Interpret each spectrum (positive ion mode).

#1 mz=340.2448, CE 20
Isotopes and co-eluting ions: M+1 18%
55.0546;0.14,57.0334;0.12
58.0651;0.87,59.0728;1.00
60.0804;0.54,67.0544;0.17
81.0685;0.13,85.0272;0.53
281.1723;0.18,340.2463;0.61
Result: CAR 12:2, C19H33NO4, [M+H]+; acylcarnitine by its class-specific fragments. RT 583 s.
Annotated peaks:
  55.0546 C4H7+
  57.0334 C3H5O+
  58.0651 C3H8N+
  60.0804 C3H10N+
  67.0544 C5H7+
  81.0685 C6H9+
  85.0272 C4H5O2+
  281.1723 C16H25O4+
  340.2463 C19H34NO4+ precursor

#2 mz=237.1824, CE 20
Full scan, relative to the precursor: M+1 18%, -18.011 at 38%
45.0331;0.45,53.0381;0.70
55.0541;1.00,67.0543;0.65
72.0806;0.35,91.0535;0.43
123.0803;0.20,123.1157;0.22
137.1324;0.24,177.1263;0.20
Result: The ion is C15H25O2+. RT 583 s.
Chance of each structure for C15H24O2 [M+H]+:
  Geranyl tiglate, CC=C(C)C(=O)OCC=C(C)CCC=C(C)C 0.06
  (7-methyl-3-methylideneoct-6-enyl) (E)-2-methylbut-2-enoate, C=C(CCC=C(C)C)CCOC(=O)C(C)=CC 0.04
  not listed 0.90
Annotated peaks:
  45.0331 C2H5O+
  53.0381 C4H5+
  55.0541 C4H7+
  67.0543 C5H7+
  91.0535 C7H7+
  123.0803 C8H11O+
  123.1157 C9H15+
  137.1324 C10H17+
  177.1263 C12H17O+

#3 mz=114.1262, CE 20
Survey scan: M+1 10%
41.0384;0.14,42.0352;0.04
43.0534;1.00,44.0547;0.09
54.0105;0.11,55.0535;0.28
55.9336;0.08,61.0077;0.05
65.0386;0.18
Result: The ion is C7H16N+. RT 586 s.
Annotated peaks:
  41.0384 C3H5+
  43.0534 C3H7+
  55.0535 C4H7+

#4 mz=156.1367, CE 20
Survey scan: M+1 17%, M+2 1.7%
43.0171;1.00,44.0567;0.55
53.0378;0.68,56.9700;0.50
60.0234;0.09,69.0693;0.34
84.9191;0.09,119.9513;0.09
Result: The ion is C9H18NO+. RT 589 s.
Annotated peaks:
  43.0171 C2H3O+
  53.0378 C4H5+
  69.0693 C5H9+

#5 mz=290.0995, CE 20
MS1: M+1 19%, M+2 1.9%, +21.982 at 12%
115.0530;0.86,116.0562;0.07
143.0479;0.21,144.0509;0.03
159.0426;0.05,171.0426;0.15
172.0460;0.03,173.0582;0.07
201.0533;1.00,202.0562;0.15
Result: The ion is C15H16NO5+. RT 591 s.
Annotated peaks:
  115.0530 C9H7+
  143.0479 C10H7O+
  159.0426 C10H7O2+
  171.0426 C11H7O2+
  173.0582 C11H9O2+
  201.0533 C12H9O3+

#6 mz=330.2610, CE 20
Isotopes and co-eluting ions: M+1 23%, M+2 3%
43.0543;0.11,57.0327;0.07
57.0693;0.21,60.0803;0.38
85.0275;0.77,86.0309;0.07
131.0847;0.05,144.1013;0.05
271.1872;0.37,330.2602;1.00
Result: Lipid: CAR 11:0 (C18H35NO4, [M+H]+). Branching and the place of the chain on the backbone are not determined. RT 596 s.
Annotated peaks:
  43.0543 C3H7+
  57.0327 C3H5O+
  57.0693 C4H9+
  60.0803 C3H10N+
  85.0275 C4H5O2+
  131.0847 C10H11+
  144.1013 C7H14NO2+
  330.2602 C18H36NO4+ precursor

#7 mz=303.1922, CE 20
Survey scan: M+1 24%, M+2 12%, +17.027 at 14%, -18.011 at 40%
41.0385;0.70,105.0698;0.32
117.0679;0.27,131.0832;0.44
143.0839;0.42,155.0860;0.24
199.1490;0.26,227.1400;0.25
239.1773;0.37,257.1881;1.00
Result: The ion is C19H27O3+. RT 596 s.
Annotated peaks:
  41.0385 C3H5+
  105.0698 C8H9+
  143.0839 C11H11+
  239.1773 C18H23+
  257.1881 C18H25O+

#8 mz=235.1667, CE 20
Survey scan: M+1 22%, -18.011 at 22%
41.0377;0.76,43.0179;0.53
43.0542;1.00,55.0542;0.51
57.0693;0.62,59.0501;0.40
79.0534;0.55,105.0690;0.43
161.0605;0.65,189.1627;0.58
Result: The ion is C15H23O2+. RT 598 s.
Annotated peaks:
  41.0377 C3H5+
  43.0179 C2H3O+
  43.0542 C3H7+
  55.0542 C4H7+
  57.0693 C4H9+
  79.0534 C6H7+
  105.0690 C8H9+
  189.1627 C14H21+

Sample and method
Organism: Homo sapiens
Instrument: Bruker TIMS tof MS
Material: urine
Extract: FASP residue (concentrate)
Sample: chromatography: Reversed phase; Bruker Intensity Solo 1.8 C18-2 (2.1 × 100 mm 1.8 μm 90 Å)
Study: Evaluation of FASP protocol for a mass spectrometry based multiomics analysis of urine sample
